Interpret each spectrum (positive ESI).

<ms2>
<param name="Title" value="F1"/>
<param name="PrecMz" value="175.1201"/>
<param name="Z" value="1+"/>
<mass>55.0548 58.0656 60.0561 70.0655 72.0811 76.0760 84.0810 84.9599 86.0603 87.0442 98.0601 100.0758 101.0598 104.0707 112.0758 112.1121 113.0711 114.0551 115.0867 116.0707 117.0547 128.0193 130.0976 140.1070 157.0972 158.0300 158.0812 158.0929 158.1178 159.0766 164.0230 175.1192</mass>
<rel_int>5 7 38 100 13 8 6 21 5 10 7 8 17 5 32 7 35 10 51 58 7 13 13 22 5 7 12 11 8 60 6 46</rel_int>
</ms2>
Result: Composition C6H15N4O2+; not identified further. Class: Carboxylic acids and derivatives. May be an in-source fragment. Estimated probability 1.00. It comes off at 0.3 min.
Peaks: 55.0548: C4H7+; 58.0656: C3H8N+; 70.0655: C4H8N+; 72.0811: C4H10N+; 76.0760: C3H10NO+ (C3H5N3O lost); 84.0810: C5H10N+ (CH5N3O2 lost); 86.0603: C4H8NO+ (C2H7N3O lost); 87.0442: C4H7O2+ (C2H8N4 lost); 98.0601: C5H8NO+ (CH7N3O lost); 100.0758: C5H10NO+ (CH5N3O lost); 104.0707: C4H10NO2+ (C2H5N3 lost); 113.0711: C5H9N2O+ (CH6N2O lost); 114.0551: C5H8NO2+ (CH7N3 lost); 115.0867: C5H11N2O+ (CH4N2O lost); 116.0707: C5H10NO2+ (CH5N3 lost); 130.0976: C5H12N3O+ (CH3NO lost); 158.0929: C6H12N3O2+ (NH3 lost); 175.1192: C6H15N4O2+ precursor

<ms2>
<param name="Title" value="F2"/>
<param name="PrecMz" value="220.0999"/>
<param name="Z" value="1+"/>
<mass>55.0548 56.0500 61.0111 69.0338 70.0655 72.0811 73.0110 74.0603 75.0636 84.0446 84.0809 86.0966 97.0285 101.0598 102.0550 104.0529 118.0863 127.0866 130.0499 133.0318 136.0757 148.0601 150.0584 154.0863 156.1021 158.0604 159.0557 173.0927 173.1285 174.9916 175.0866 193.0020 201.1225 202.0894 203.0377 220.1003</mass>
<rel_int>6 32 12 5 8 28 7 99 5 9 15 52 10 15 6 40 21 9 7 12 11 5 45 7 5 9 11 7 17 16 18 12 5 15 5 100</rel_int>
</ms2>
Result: C9H18NO3S+; most likely C9H17NO3S as [M+H]+. No structure assigned. Class: Carboxylic acids and derivatives. Estimated probability 0.75. It comes off at 0.4 min.
Peaks: 55.0548: C4H7+; 56.0500: C3H6N+; 61.0111: C2H5S+; 69.0338: C4H5O+; 70.0655: C4H8N+; 72.0811: C4H10N+; 73.0110: C3H5S+; 74.0603: C3H8NO+; 84.0446: C4H6NO+; 84.0809: C5H10N+; 86.0966: C5H12N+; 97.0285: C5H5O2+; 101.0598: C5H9O2+; 102.0550: C4H8NO2+; 104.0529: C4H10NS+; 118.0863: C5H12NO2+; 130.0499: C5H8NO3+ (C4H10S lost); 133.0318: C5H9O2S+ (C4H9NO lost); 136.0757: C8H10NO+ (CH8O2S lost); 150.0584: C5H12NO2S+ (C4H6O lost); 154.0863: C8H12NO2+ (CH6OS lost); 156.1021: C8H14NO2+ (CH4OS lost); 202.0894: C9H16NO2S+ (H2O lost); 220.1003: C9H18NO3S+ precursor

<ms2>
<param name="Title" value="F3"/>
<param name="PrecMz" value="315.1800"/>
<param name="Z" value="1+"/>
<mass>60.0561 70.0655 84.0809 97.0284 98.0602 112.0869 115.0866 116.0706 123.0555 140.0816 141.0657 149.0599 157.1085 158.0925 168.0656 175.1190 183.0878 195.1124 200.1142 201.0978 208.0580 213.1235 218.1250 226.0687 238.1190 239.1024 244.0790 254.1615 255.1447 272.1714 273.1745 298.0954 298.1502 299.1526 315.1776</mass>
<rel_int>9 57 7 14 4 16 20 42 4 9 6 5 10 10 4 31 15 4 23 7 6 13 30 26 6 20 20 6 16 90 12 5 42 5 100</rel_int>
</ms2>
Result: C12H23N6O4+; most likely C12H22N6O4 as [M+H]+. No structure assigned. Class: Polypeptides. Estimated probability 0.99. It comes off at 0.4 min.
Peaks: 70.0655: C4H8N+; 84.0809: C5H10N+; 97.0284: C5H5O2+; 98.0602: C5H8NO+; 112.0869: C5H10N3+; 115.0866: C5H11N2O+; 116.0706: C5H10NO2+; 123.0555: C6H7N2O+; 140.0816: C6H10N3O+; 141.0657: C6H9N2O2+; 157.1085: C6H13N4O+; 158.0925: C6H12N3O2+; 168.0656: C8H10NO3+; 175.1190: C6H15N4O2+; 183.0878: C7H11N4O2+; 195.1124: C10H15N2O2+; 200.1142: C7H14N5O2+; 201.0978: C7H13N4O3+; 213.1235: C10H17N2O3+; 218.1250: C7H16N5O3+ (C5H7NO lost); 226.0687: C8H10N4O4+•; 238.1190: C11H16N3O3+ (CH7N3O lost); 254.1615: C11H20N5O2+ (CH3NO2 lost); 255.1447: C11H19N4O3+ (CH4N2O lost); 272.1714: C11H22N5O3+ (HNCO lost); 298.1502: C12H20N5O4+ (NH3 lost); 315.1776: C12H23N6O4+ precursor

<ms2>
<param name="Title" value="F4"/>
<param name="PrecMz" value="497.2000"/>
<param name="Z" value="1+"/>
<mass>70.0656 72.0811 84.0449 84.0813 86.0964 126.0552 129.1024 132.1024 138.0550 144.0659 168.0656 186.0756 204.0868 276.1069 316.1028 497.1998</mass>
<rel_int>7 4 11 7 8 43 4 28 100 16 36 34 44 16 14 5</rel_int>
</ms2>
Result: Level 2: (NAG)(NAM)-None | C19H32N2O13 | [M+H]+ | CC(=O)NC1C(OC2C(CO)OC(O)C(NC(C)=O)C2OC(C)C(=O)O)OC(CO)C(O)C1O. It comes off at 0.4 min.
Peaks: 84.0449: C4H6NO+; 126.0552: C6H8NO2+; 138.0550: C7H8NO2+; 144.0659: C6H10NO3+; 168.0656: C8H10NO3+; 186.0756: C8H12NO4+; 204.0868: C8H14NO5+ HexNAc oxonium; 276.1069: C11H18NO7+ (*C1C(CO)OC(O)C(NC(C)=O)C1OC(C)C(=O)O); 497.1998: C19H33N2O13+ precursor

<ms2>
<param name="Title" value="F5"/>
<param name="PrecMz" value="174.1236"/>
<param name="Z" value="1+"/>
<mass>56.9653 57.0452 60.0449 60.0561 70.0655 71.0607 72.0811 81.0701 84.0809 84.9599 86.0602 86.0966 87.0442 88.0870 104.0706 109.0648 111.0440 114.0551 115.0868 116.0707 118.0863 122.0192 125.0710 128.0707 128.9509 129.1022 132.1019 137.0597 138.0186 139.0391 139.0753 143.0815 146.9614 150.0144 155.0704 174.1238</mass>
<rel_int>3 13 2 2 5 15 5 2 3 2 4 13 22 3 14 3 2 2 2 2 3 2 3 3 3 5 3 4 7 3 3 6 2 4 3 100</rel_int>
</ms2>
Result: C7H16N3O2+; most likely C7H15N3O2 as [M+H]+. No structure assigned. Class: Carboxylic acids and derivatives. Estimated probability 0.90. It comes off at 0.4 min.
Candidates for C7H15N3O2 [M+H]+, with the chance of each: 22% CN=C(NC)NCCCC(=O)O (in silico); 78% none of these
Peaks: 57.0452: C2H5N2+; 60.0449: C2H6NO+; 70.0655: C4H8N+; 71.0607: C3H7N2+; 72.0811: C4H10N+; 81.0701: C6H9+ (CH7N3O2 lost); 84.0809: C5H10N+ (C2H6N2O2 lost); 86.0602: C4H8NO+ (C3H8N2O lost); 86.0966: C5H12N+ (C2H4N2O2 lost); 87.0442: C4H7O2+ (C3H9N3 lost); 88.0870: C3H10N3+ (C4H6O2 lost); 104.0706: C4H10NO2+ (C3H6N2 lost); 114.0551: C5H8NO2+ (C2H8N2 lost); 115.0868: C5H11N2O+ (C2H5NO lost); 116.0707: C5H10NO2+ (C2H6N2 lost); 118.0863: C5H12NO2+ (C2H4N2 lost); 125.0710: C6H9N2O+ (CH7NO lost); 128.0707: C6H10NO2+ (CH6N2 lost); 129.1022: C6H13N2O+ (CH3NO lost); 132.1019: C6H14NO2+ (CH2N2 lost); 143.0815: C6H11N2O2+ (CH5N lost); 174.1238: C7H16N3O2+ precursor

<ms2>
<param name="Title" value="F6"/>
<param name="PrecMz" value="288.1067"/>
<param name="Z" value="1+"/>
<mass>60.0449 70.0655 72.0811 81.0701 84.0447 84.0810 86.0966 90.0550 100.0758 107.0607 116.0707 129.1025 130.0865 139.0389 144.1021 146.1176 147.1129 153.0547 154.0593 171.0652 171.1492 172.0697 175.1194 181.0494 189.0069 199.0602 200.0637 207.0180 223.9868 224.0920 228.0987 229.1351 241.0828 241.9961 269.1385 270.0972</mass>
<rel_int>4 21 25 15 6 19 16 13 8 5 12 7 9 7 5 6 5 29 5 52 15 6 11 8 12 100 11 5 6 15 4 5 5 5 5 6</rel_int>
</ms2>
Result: C12H18NO7+; most likely C12H17NO7 as [M+H]+. No structure assigned. Estimated probability 0.94. It comes off at 0.5 min.
Peaks: 60.0449: C2H6NO+; 70.0655: C4H8N+; 72.0811: C4H10N+; 81.0701: C6H9+; 84.0447: C4H6NO+; 84.0810: C5H10N+; 86.0966: C5H12N+; 90.0550: C3H8NO2+; 100.0758: C5H10NO+; 116.0707: C5H10NO2+; 130.0865: C6H12NO2+; 139.0389: C7H7O3+; 144.1021: C7H14NO2+; 153.0547: C8H9O3+; 171.0652: C8H11O4+; 181.0494: C9H9O4+; 199.0602: C9H11O5+ (C3H7NO2 lost); 224.0920: C11H14NO4+ (CH2O2 + H2O lost); 270.0972: C12H16NO6+ (H2O lost)

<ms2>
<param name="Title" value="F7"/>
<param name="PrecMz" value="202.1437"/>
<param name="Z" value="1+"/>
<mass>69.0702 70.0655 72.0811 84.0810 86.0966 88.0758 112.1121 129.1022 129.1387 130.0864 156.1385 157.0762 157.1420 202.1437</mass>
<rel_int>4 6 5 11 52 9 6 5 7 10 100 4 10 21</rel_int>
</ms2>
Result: C10H20NO3+; most likely C10H19NO3 as [M+H]+. No structure assigned. Class: Carboxylic acids and derivatives. Estimated probability 0.94. It comes off at 0.5 min.
Candidates for C10H19NO3 [M+H]+, with the chance of each: 8% CC(=O)C(C)NC(CC(C)C)C(=O)O (in silico); 7% CCC(C)C(NC(C)C(C)=O)C(=O)O (in silico); 85% none of these
Peaks: 69.0702: C5H9+; 70.0655: C4H8N+; 72.0811: C4H10N+; 84.0810: C5H10N+; 86.0966: C5H12N+; 88.0758: C4H10NO+; 112.1121: C7H14N+ (C3H6O3 lost); 130.0864: C6H12NO2+ (C4H8O lost); 156.1385: C9H18NO+ (CH2O2 lost); 202.1437: C10H20NO3+ precursor

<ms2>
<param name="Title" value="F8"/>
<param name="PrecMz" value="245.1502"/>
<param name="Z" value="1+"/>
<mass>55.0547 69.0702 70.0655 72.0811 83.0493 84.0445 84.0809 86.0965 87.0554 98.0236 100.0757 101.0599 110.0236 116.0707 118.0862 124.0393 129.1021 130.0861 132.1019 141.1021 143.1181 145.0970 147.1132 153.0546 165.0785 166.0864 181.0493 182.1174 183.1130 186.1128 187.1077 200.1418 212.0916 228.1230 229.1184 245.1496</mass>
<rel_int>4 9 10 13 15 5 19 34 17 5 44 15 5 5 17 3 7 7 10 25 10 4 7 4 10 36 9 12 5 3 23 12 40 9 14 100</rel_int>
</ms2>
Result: Composition C11H21N2O4+; not identified further. Class: Carboxylic acids and derivatives. Estimated probability 0.99. It comes off at 0.6 min.
Peaks: 55.0547: C4H7+; 69.0702: C5H9+; 70.0655: C4H8N+; 72.0811: C4H10N+; 83.0493: C5H7O+; 84.0445: C4H6NO+; 84.0809: C5H10N+; 86.0965: C5H12N+; 87.0554: C3H7N2O+; 98.0236: C4H4NO2+; 100.0757: C5H10NO+; 101.0599: C5H9O2+; 110.0236: C5H4NO2+; 116.0707: C5H10NO2+; 118.0862: C5H12NO2+; 124.0393: C6H6NO2+; 129.1021: C6H13N2O+; 130.0861: C6H12NO2+; 132.1019: C6H14NO2+; 141.1021: C7H13N2O+; 143.1181: C7H15N2O+; 145.0970: C6H13N2O2+; 147.1132: C6H15N2O2+ (C5H6O2 lost); 153.0546: C8H9O3+ (C3H12N2O lost); 165.0785: C9H11NO2+•; 166.0864: C9H12NO2+ (C2H9NO2 lost); 182.1174: C10H16NO2+ (CH5NO2 lost); 183.1130: C9H15N2O2+ (C2H6O2 lost); 186.1128: C9H16NO3+ (C2H5NO lost); 187.1077: C8H15N2O3+ (C3H6O lost); 228.1230: C11H18NO4+ (NH3 lost); 229.1184: C10H17N2O4+ (CH4 lost); 245.1496: C11H21N2O4+ precursor

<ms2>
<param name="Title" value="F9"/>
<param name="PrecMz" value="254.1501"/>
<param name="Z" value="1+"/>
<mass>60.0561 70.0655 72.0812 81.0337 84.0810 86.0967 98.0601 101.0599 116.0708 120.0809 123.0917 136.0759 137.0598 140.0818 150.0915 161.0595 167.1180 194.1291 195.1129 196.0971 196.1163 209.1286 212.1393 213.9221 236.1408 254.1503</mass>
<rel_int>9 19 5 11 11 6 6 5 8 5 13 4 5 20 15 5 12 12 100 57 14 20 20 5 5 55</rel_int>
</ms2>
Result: C12H20N3O3+; most likely C12H19N3O3 as [M+H]+. No structure assigned. Estimated probability 0.80. It comes off at 0.6 min.
Peaks: 70.0655: C4H8N+; 72.0812: C4H10N+; 81.0337: C5H5O+; 84.0810: C5H10N+; 86.0967: C5H12N+; 98.0601: C5H8NO+; 101.0599: C5H9O2+; 116.0708: C5H10NO2+; 120.0809: C8H10N+; 123.0917: C7H11N2+; 136.0759: C8H10NO+; 137.0598: C8H9O2+; 140.0818: C6H10N3O+; 150.0915: C9H12NO+; 161.0595: C10H9O2+ (C2H11N3O lost); 167.1180: C9H15N2O+ (C3H5NO2 lost); 194.1291: C10H16N3O+ (C2H4O2 lost); 195.1129: C10H15N2O2+ (C2H5NO lost); 196.0971: C10H14NO3+ (C2H6N2 lost); 209.1286: C11H17N2O2+ (CH3NO lost); 212.1393: C10H18N3O2+ (C2H2O lost); 236.1408: C12H18N3O2+ (H2O lost); 254.1503: C12H20N3O3+ precursor

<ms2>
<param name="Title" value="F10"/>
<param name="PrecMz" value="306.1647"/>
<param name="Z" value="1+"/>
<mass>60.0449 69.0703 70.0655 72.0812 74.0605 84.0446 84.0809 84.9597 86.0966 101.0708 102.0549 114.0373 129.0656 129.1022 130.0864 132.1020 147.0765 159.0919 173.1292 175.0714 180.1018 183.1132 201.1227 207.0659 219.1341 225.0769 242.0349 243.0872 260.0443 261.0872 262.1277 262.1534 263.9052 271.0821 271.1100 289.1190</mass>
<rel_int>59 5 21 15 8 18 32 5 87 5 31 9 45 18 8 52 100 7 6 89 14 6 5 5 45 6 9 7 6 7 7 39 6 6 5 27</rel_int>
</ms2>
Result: C12H24N3O6+; most likely C12H23N3O6 as [M+H]+. No structure assigned. Class: Polypeptides. Estimated probability 1.00. It comes off at 0.7 min.
Candidates for C12H23N3O6 [M+H]+, with the chance of each: 11% Ser-Ser-Ile, CCC(C)C(NC(=O)C(CO)NC(=O)C(N)CO)C(=O)O; 89% none of these
Peaks: 60.0449: C2H6NO+; 69.0703: C5H9+; 70.0655: C4H8N+; 72.0812: C4H10N+; 74.0605: C3H8NO+; 84.0446: C4H6NO+; 84.0809: C5H10N+; 86.0966: C5H12N+; 101.0708: C4H9N2O+; 102.0549: C4H8NO2+; 129.0656: C5H9N2O2+; 129.1022: C6H13N2O+; 130.0864: C6H12NO2+; 132.1020: C6H14NO2+; 147.0765: C5H11N2O3+; 159.0919: C10H11N2+; 173.1292: C8H17N2O2+; 175.0714: C6H11N2O4+; 180.1018: C10H14NO2+; 183.1132: C9H15N2O2+; 201.1227: C9H17N2O3+; 219.1341: C9H19N2O4+ (C3H5NO2 lost); 262.1277: C11H20NO6+ (CH4N2 lost)

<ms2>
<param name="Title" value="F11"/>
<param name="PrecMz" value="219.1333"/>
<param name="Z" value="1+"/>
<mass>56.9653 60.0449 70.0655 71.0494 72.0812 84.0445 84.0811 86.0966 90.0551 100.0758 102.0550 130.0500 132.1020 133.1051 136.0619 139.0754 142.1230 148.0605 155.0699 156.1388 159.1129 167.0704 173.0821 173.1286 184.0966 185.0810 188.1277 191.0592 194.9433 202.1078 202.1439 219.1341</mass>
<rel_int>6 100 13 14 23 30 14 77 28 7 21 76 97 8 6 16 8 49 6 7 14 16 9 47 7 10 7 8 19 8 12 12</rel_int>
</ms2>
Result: Composition C9H19N2O4+; not identified further. Class: Carboxylic acids and derivatives. Estimated probability 1.00. It comes off at 0.7 min.
Peaks: 60.0449: C2H6NO+; 70.0655: C4H8N+; 71.0494: C4H7O+; 72.0812: C4H10N+; 84.0445: C4H6NO+; 84.0811: C5H10N+; 86.0966: C5H12N+; 90.0551: C3H8NO2+; 100.0758: C5H10NO+; 102.0550: C4H8NO2+; 130.0500: C5H8NO3+ (C4H11NO lost); 132.1020: C6H14NO2+ (C3H5NO2 lost); 139.0754: C8H11O2+ (CH8N2O2 lost); 142.1230: C8H16NO+ (CH3NO3 lost); 148.0605: C5H10NO4+ (C4H9N lost); 155.0699: C8H11O3+ (CH8N2O lost); 159.1129: C7H15N2O2+ (C2H4O2 lost); 173.0821: C8H13O4+ (CH6N2 lost); 173.1286: C8H17N2O2+ (CH2O2 lost); 184.0966: C9H14NO3+ (H2O + NH3 lost); 202.1078: C9H16NO4+ (NH3 lost); 219.1341: C9H19N2O4+ precursor

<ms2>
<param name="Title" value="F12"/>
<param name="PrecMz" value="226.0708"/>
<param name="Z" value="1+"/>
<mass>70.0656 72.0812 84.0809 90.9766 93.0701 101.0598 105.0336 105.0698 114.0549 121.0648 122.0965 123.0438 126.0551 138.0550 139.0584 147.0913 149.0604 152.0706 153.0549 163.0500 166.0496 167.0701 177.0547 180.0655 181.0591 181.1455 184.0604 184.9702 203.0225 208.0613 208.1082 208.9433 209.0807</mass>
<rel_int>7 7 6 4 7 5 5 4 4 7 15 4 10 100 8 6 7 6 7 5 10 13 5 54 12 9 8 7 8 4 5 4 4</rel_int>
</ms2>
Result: C10H12NO5+; most likely C10H11NO5 as [M+H]+. No structure assigned. Estimated probability 0.98. It comes off at 0.8 min.
Peaks: 70.0656: C4H8N+; 93.0701: C7H9+; 101.0598: C5H9O2+; 105.0336: C7H5O+; 105.0698: C8H9+; 114.0549: C5H8NO2+; 121.0648: C8H9O+; 123.0438: C7H7O2+; 126.0551: C6H8NO2+; 138.0550: C7H8NO2+ (C3H4O3 lost); 149.0604: C9H9O2+ (CH3NO3 lost); 152.0706: C8H10NO2+ (C2H2O3 lost); 153.0549: C8H9O3+ (C2H3NO2 lost); 166.0496: C8H8NO3+ (C2H4O2 lost); 167.0701: C9H11O3+ (CHNO2 lost); 180.0655: C9H10NO3+ (CH2O2 lost); 184.0604: C8H10NO4+ (C2H2O lost); 208.0613: C10H10NO4+ (H2O lost)

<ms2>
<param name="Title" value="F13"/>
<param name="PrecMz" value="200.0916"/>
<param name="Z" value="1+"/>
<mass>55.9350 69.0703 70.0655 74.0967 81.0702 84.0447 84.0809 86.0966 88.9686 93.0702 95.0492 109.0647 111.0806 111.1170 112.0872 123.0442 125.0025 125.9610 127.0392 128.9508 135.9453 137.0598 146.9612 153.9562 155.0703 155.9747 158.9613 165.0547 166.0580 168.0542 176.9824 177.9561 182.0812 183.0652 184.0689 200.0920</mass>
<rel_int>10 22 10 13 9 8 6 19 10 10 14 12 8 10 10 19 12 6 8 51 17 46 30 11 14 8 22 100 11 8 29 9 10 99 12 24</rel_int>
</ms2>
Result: Composition C9H14NO4+; not identified further. Estimated probability 1.00. It comes off at 0.8 min.
Peaks: 69.0703: C5H9+; 81.0702: C6H9+; 93.0702: C7H9+; 95.0492: C6H7O+; 109.0647: C7H9O+ (C2H5NO3 lost); 111.0806: C7H11O+ (C2H3NO3 lost); 123.0442: C7H7O2+ (C2H7NO2 lost); 127.0392: C6H7O3+ (C3H7NO lost); 137.0598: C8H9O2+ (CH5NO2 lost); 155.0703: C8H11O3+ (CH3NO lost); 165.0547: C9H9O3+ (H2O + NH3 lost); 182.0812: C9H12NO3+ (H2O lost); 183.0652: C9H11O4+ (NH3 lost); 200.0920: C9H14NO4+ precursor

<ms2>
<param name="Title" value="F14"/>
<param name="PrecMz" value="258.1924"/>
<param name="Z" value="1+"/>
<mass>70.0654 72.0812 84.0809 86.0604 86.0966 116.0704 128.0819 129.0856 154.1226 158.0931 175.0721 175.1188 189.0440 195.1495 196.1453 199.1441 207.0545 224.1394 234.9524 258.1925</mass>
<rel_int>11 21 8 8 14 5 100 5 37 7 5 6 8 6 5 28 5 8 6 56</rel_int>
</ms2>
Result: C11H24N5O2+; most likely C11H23N5O2 as [M+H]+. No structure assigned. Class: Carboxylic acids and derivatives. Estimated probability 0.93. It comes off at 0.8 min.
Candidates for C11H23N5O2 [M+H]+, with the chance of each: 8% CC(C)CC(NC(=O)CCCN=C(N)N)C(N)=O (in silico); 7% CCC(C)C(NC(=O)CCCN=C(N)N)C(N)=O (in silico); 85% none of these
Peaks: 70.0654: C4H8N+; 72.0812: C4H10N+; 84.0809: C5H10N+; 86.0604: C4H8NO+; 86.0966: C5H12N+; 116.0704: C5H10NO2+; 128.0819: C5H10N3O+; 154.1226: C9H16NO+; 158.0931: C6H12N3O2+; 175.1188: C6H15N4O2+ (C5H9N lost); 196.1453: C10H18N3O+ (CH6N2O lost); 199.1441: C10H19N2O2+ (CH5N3 lost); 258.1925: C11H24N5O2+ precursor

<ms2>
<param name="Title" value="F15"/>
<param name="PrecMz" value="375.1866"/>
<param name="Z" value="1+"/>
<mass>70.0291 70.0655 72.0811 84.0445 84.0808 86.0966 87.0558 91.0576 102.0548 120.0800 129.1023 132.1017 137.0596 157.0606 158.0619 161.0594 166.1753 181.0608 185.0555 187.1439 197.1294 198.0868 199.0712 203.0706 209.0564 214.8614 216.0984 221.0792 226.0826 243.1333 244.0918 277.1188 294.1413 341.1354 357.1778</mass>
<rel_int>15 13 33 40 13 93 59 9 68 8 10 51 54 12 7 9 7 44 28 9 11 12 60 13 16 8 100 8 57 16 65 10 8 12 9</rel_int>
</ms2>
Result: C15H27N4O7+; most likely C15H26N4O7 as [M+H]+. No structure assigned. Estimated probability 0.95. It comes off at 0.9 min.
Candidates for C15H26N4O7 [M+H]+, with the chance of each: 7% Asn-Glu-Ile, CCC(C)C(NC(=O)C(CCC(=O)O)NC(=O)C(N)CC(N)=O)C(=O)O; 6% Asn-Glu-Leu, CC(C)CC(NC(=O)C(CCC(=O)O)NC(=O)C(N)CC(N)=O)C(=O)O; 87% none of these
Peaks: 70.0291: C3H4NO+; 70.0655: C4H8N+; 72.0811: C4H10N+; 84.0445: C4H6NO+; 84.0808: C5H10N+; 86.0966: C5H12N+; 87.0558: C3H7N2O+; 102.0548: C4H8NO2+; 120.0800: C8H10N+; 129.1023: C6H13N2O+; 132.1017: C6H14NO2+; 137.0596: C8H9O2+; 157.0606: C6H9N2O3+; 161.0594: C10H9O2+; 181.0608: C8H9N2O3+; 185.0555: C7H9N2O4+; 187.1439: C9H19N2O2+; 197.1294: C10H17N2O2+; 198.0868: C8H12N3O3+; 199.0712: C8H11N2O4+; 203.0706: C12H11O3+; 216.0984: C8H14N3O4+; 226.0826: C9H12N3O4+; 243.1333: C11H19N2O4+; 244.0918: C9H14N3O5+; 277.1188: C14H17N2O4+ (CH10N2O3 lost); 357.1778: C15H25N4O6+ (H2O lost)

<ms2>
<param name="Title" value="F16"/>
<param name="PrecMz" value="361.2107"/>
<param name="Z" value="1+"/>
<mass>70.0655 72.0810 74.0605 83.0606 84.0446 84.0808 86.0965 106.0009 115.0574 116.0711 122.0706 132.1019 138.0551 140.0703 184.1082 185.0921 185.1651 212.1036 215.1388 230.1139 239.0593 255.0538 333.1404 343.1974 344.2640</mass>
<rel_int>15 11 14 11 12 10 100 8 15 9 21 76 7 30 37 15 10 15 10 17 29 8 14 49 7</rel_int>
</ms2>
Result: C15H29N4O6+; most likely C15H28N4O6 as [M+H]+. No structure assigned. Estimated probability 0.95. It comes off at 0.9 min.
Peaks: 70.0655: C4H8N+; 72.0810: C4H10N+; 74.0605: C3H8NO+; 83.0606: C4H7N2+; 84.0446: C4H6NO+; 84.0808: C5H10N+; 86.0965: C5H12N+; 116.0711: C5H10NO2+; 122.0706: C6H8N3+; 132.1019: C6H14NO2+; 138.0551: C7H8NO2+; 140.0703: C7H10NO2+; 184.1082: C8H14N3O2+; 185.0921: C8H13N2O3+; 185.1651: C10H21N2O+; 212.1036: C9H14N3O3+; 215.1388: C10H19N2O3+; 230.1139: C9H16N3O4+; 343.1974: C15H27N4O5+ (H2O lost)

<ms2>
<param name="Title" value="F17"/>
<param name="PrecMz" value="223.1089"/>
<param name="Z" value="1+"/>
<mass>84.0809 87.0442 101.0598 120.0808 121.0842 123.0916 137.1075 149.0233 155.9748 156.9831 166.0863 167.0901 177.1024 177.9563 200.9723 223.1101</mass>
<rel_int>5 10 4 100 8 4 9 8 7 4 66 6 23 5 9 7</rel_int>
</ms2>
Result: C11H15N2O3+; most likely C11H14N2O3 as [M+H]+. No structure assigned. Estimated probability 0.77. It comes off at 0.9 min.
Candidates for C11H14N2O3 [M+H]+, with the chance of each: 11% Glycyl-phenylalanine, NCC(=O)NC(Cc1ccccc1)C(=O)O; 89% none of these
Peaks: 84.0809: C5H10N+; 87.0442: C4H7O2+; 101.0598: C5H9O2+; 120.0808: C8H10N+; 123.0916: C7H11N2+; 137.1075: C8H13N2+ (C3H2O3 lost); 149.0233: C8H5O3+ (C3H10N2 lost); 166.0863: C9H12NO2+ (C2H3NO lost); 177.1024: C10H13N2O+ (CH2O2 lost); 223.1101: C11H15N2O3+ precursor

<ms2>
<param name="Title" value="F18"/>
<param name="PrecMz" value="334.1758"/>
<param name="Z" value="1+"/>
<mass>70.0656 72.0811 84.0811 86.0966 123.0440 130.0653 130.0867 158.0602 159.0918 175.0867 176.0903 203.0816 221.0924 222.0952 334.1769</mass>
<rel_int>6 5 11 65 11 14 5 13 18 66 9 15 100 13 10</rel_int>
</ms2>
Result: C17H24N3O4+; most likely C17H23N3O4 as [M+H]+. No structure assigned. Estimated probability 0.95. It comes off at 1.0 min.
Candidates for C17H23N3O4 [M+H]+, with the chance of each: 11% CC(C)CC(N)C(=O)NC(CC1C(=O)Nc2ccccc21)C(=O)O (in silico); 89% none of these
Peaks: 70.0656: C4H8N+; 72.0811: C4H10N+; 84.0811: C5H10N+; 86.0966: C5H12N+; 123.0440: C7H7O2+; 130.0653: C9H8N+; 130.0867: C6H12NO2+; 158.0602: C10H8NO+; 159.0918: C10H11N2+; 175.0867: C10H11N2O+; 203.0816: C11H11N2O2+; 221.0924: C11H13N2O3+; 334.1769: C17H24N3O4+ precursor

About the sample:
Organism or sample type: Rattus norvegicus
Mass spectrometer: Q Exactive
Run details: material: feces
Dataset: ONR RatStudy
